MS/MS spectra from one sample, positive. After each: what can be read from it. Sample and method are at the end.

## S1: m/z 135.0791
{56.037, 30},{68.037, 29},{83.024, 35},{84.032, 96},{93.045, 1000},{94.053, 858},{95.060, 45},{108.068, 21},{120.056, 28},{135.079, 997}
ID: No annotation. Eluted at 9.6 min.

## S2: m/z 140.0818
{57.045, 74} C2H5N2+ (C4H5NO lost),{58.029, 104} C2H4NO+ (C4H6N2 lost),{71.060, 63} C3H7N2+ (C3H3NO lost),{97.076, 68} C5H9N2+ (HNCO lost),{98.071, 1000} C4H8N3+ (C2H2O lost),{99.055, 174} C4H7N2O+ (C2H3N lost),{99.069, 63},{99.075, 118},{122.071, 246} C6H8N3+ (H2O lost),{140.082, 245} precursor
ID: Ion formula C6H10N3O+; adduct and structure open. Eluted at 9.7 min.

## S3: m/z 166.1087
{67.029, 168} C3H3N2+ (C4H9N3 lost),{72.002, 17},{83.060, 20},{84.056, 62} C3H6N3+ (C4H6N2 lost),{120.081, 123},{124.087, 121} C6H10N3+ (CH2N2 lost),{125.082, 1000} C5H9N4+ (C2H3N lost),{149.082, 158} C7H9N4+ (NH3 lost),{166.108, 238} precursor
ID: Ion formula C7H12N5+; adduct and structure open. Eluted at 9.7 min.

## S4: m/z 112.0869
{58.065, 99} C3H8N+ (C2H2N2 lost),{70.065, 95} C4H8N+ (CH2N2 lost),{71.057, 87},{71.060, 480} C3H7N2+ (C2H3N lost),{83.060, 66} C4H7N2+ (CH3N lost),{84.068, 49},{85.076, 59} C4H9N2+ (HCN lost),{95.025, 57},{95.061, 88} C5H7N2+ (NH3 lost),{112.087, 1000} precursor
ID: Ion formula C5H10N3+; adduct and structure open. Eluted at 9.8 min.

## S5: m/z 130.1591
{51.914, 8},{57.070, 113} C4H9+ (C4H11N lost),{59.061, 10},{72.081, 20} C4H10N+ (C4H10 lost),{74.096, 91} C4H12N+ (C4H8 lost),{88.112, 143} C5H14N+ (C3H6 lost),{97.080, 8},{112.051, 16},{130.159, 1000} precursor
ID: Ion formula C8H20N+; adduct and structure open. Likely class: Organonitrogen compounds. Eluted at 9.8 min.

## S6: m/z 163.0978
{54.034, 1000} C3H4N+ (C5H7N3 lost),{81.045, 614} C4H5N2+ (C4H6N2 lost),{82.052, 826},{95.060, 129} C5H7N2+ (C3H4N2 lost),{97.076, 87} C5H9N2+ (C3H2N2 lost),{122.071, 971} C6H8N3+ (C2H3N lost),{123.079, 335} C6H9N3+•,{136.087, 140} C7H10N3+ (HCN lost),{140.082, 228},{163.098, 569} precursor
ID: Ion formula C8H11N4+; adduct and structure open. Eluted at 9.8 min.

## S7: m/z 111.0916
{58.053, 1000},{68.050, 48} C4H6N+ (C2H5N lost),{69.045, 290} C3H5N2+ (C3H6 lost),{70.053, 415},{70.065, 207} C4H8N+ (C2H3N lost),{83.060, 50} C4H7N2+ (C2H4 lost),{84.068, 56},{94.053, 33},{96.056, 47},{111.092, 912} precursor
ID: Ion formula C6H11N2+; adduct and structure open. Eluted at 9.9 min.

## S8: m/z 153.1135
{70.065, 204} C4H8N+ (C3H5N3 lost),{71.061, 102} C3H7N2+ (C4H6N2 lost),{85.076, 153} C4H9N2+ (C3H4N2 lost),{95.061, 220} C5H7N2+ (C2H6N2 lost),{110.071, 960} C5H8N3+ (C2H5N lost),{111.079, 1000},{111.092, 127} C6H11N2+ (CH2N2 lost),{112.087, 696} C5H10N3+ (C2H3N lost),{136.087, 274} C7H10N3+ (NH3 lost),{153.113, 426} precursor
ID: Ion formula C7H13N4+; adduct and structure open. Eluted at 9.9 min.

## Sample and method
Organism or sample type: Mus musculus
MS platform: Q Exactive
Study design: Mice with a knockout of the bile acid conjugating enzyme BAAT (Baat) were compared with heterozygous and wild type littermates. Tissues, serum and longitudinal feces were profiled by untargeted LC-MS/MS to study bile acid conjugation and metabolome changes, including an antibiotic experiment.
Sample metadata: material: liver; extract: 70% methanol
Dataset: BAAT knockout mouse metabolome
Keywords: Mouse, bile acid, BAAT
Repository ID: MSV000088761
